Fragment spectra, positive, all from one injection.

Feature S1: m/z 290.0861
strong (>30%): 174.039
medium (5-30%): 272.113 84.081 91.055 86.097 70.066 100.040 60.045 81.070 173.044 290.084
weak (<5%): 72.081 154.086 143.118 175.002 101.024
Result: C10H13N5NaO4+; most likely C10H13N5O4 as [M+Na]+. No structure assigned. Elutes at 29 s.
Candidates for C10H13N5O4 [M+Na]+, with the chance of each: 2'-Deoxyguanosine, N=c1nc(O)c2ncn(C3CC(O)C(CO)O3)c2[nH]1, p=0.15; Nc1nc(=O)c2ncn(C3OC(CO)CC3O)c2[nH]1, p=0.04; not listed, p=0.81
Fragment ions: m/z 60.045 C2H6NO+; m/z 70.066 C4H8N+; m/z 72.081 C4H10N+; m/z 81.070 C6H9+; m/z 84.081 C5H10N+; m/z 91.055 C7H7+; m/z 100.040 C4H6NO2+; m/z 154.086 C8H12NO2+; m/z 173.044 C6H6N4NaO+; m/z 174.039 C5H5N5NaO+; m/z 290.084 precursor

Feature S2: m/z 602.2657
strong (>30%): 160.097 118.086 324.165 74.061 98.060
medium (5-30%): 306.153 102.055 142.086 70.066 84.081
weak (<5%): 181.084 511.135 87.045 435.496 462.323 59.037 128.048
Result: Precursor ion composition C24H44NO16+; no structure assigned. Elutes at 29 s.
Fragment ions: m/z 160.097 C7H14NO3+; m/z 306.153 C13H24NO7+; m/z 324.165 C13H26NO8+

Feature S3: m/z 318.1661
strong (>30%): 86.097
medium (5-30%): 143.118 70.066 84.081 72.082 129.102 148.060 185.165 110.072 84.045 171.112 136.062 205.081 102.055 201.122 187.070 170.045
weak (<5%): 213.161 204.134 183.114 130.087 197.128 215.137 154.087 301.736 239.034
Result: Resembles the [M+H]+ spectrum of Leu-Glu (CC(C)CC(N)C(=O)NC(CCC(=O)O)C(=O)O, m/z 261.1445); the precursor differs by +C2H3NO. Likely C13H23N3O6, observed as [M+H]+. Treat the relationship as a lead only. Elutes at 31 s.
Fragment ions: m/z 70.066 C4H8N+; m/z 72.082 C4H10N+; m/z 84.045 C4H6NO+; m/z 84.081 C5H10N+; m/z 86.097 C5H12N+; m/z 102.055 C4H8NO2+; m/z 110.072 C5H8N3+; m/z 129.102 C6H13N2O+; m/z 130.087 C6H12NO2+; m/z 143.118 C7H15N2O+; m/z 148.060 C5H10NO4+; m/z 171.112 C8H15N2O2+; m/z 204.134 C8H18N3O3+; m/z 205.081 C7H13N2O5+

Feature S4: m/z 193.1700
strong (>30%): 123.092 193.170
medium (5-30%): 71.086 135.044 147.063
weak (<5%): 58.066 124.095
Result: Ion formula probably C12H21N2+. Elutes at 135 s.
Fragment ions: m/z 58.066 C3H8N+; m/z 71.086 C5H11+; m/z 123.092 C7H11N2+; m/z 193.170 precursor

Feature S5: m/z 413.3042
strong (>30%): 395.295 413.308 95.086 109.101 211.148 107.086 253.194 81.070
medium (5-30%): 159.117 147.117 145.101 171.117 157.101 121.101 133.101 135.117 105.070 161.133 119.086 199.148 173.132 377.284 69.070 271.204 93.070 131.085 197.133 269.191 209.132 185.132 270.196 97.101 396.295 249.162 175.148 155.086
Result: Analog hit: Elemonic acid | CC(C)=CCCC(C(=O)O)C1CCC2(C)C3=C(CCC12C)C1(C)CCC(=O)C(C)(C)C1CC3 | [M+H]+ | delta -42.0470 | -C3H6. Likely C27H40O3, observed as [M+H]+. The link is tentative. Elutes at 249 s.
Fragment ions: m/z 69.070 C5H9+; m/z 81.070 C6H9+; m/z 93.070 C7H9+; m/z 95.086 C7H11+; m/z 105.070 C8H9+; m/z 107.086 C8H11+; m/z 109.101 C8H13+; m/z 119.086 C9H11+; m/z 121.101 C9H13+; m/z 131.085 C10H11+; m/z 133.101 C10H13+; m/z 135.117 C10H15+; m/z 145.101 C11H13+; m/z 147.117 C11H15+; m/z 157.101 C12H13+; m/z 159.117 C12H15+; m/z 161.133 C12H17+; m/z 171.117 C13H15+; m/z 173.132 C13H17+; m/z 175.148 C13H19+; m/z 185.132 C14H17+; m/z 199.148 C15H19+; m/z 253.194 C19H25+; m/z 269.191 C19H25O+; m/z 377.284 C27H37O+; m/z 395.295 C27H39O2+; m/z 413.308 precursor

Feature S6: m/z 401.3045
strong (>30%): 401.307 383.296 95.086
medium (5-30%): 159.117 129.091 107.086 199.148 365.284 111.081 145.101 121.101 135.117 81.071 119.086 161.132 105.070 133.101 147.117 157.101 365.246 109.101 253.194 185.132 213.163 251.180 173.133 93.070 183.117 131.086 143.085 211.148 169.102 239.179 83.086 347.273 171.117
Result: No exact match. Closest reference: Muricholic acid, CC(CCC(=O)O)C1CCC2C3C(O)C(O)C4CC(O)CCC4(C)C3CCC12C ([M+H-2H2O]+ 373.2737), shifted by +28.0313 (+C2H4). That gives C26H41O3+. The scaffold is a hypothesis. Elutes at 260 s.
Fragment ions: m/z 81.071 C6H9+; m/z 83.086 C6H11+; m/z 93.070 C7H9+; m/z 95.086 C7H11+; m/z 105.070 C8H9+; m/z 107.086 C8H11+; m/z 109.101 C8H13+; m/z 119.086 C9H11+; m/z 121.101 C9H13+; m/z 129.091 C7H13O2+; m/z 131.086 C10H11+; m/z 133.101 C10H13+; m/z 135.117 C10H15+; m/z 145.101 C11H13+; m/z 147.117 C11H15+; m/z 157.101 C12H13+; m/z 159.117 C12H15+; m/z 161.132 C12H17+; m/z 173.133 C13H17+; m/z 185.132 C14H17+; m/z 199.148 C15H19+; m/z 213.163 C16H21+; m/z 347.273 C26H35+; m/z 365.284 C26H37O+; m/z 383.296 C26H39O2+; m/z 401.307 precursor

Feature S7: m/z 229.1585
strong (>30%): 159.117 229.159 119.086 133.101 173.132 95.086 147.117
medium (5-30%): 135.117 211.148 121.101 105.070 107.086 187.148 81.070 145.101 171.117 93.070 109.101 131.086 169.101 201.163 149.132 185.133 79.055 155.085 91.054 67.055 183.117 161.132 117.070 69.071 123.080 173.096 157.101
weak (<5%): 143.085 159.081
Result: Level 3: related to the [M+H-H2O]+ ion of Sclareolide, CC1(C)CCCC2(C)C1CCC1(C)OC(=O)CC12, with -H4 (-4.0313 Da). That gives C16H21O+. Treat the relationship as a lead only. Elutes at 305 s.
Fragment ions: m/z 67.055 C5H7+; m/z 69.071 C5H9+; m/z 79.055 C6H7+; m/z 81.070 C6H9+; m/z 91.054 C7H7+; m/z 93.070 C7H9+; m/z 95.086 C7H11+; m/z 105.070 C8H9+; m/z 107.086 C8H11+; m/z 109.101 C8H13+; m/z 117.070 C9H9+; m/z 119.086 C9H11+; m/z 121.101 C9H13+; m/z 123.080 C8H11O+; m/z 131.086 C10H11+; m/z 133.101 C10H13+; m/z 135.117 C10H15+; m/z 143.085 C11H11+; m/z 145.101 C11H13+; m/z 147.117 C11H15+; m/z 149.132 C11H17+; m/z 155.085 C12H11+; m/z 157.101 C12H13+; m/z 159.081 C11H11O+; m/z 159.117 C12H15+; m/z 161.132 C12H17+; m/z 169.101 C13H13+; m/z 171.117 C13H15+; m/z 173.096 C12H13O+; m/z 173.132 C13H17+; m/z 183.117 C14H15+; m/z 185.133 C14H17+; m/z 187.148 C14H19+; m/z 211.148 C16H19+; m/z 229.159 precursor

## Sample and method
Sample origin: Rattus norvegicus
Instrument: Q Exactive
Run details: treatment: control diet; method: C18 reverse phase, positive mode, Q Exactive; time: time point 3; latitude and longitude as deposited: 42.06 N, 87.67 W; sleep: sleep deprivation; strain: Sprague Dawley; material: feces; extract: methanol-water methanol-water (1:1)
Data set: ONR Primary - Stool and Plasma
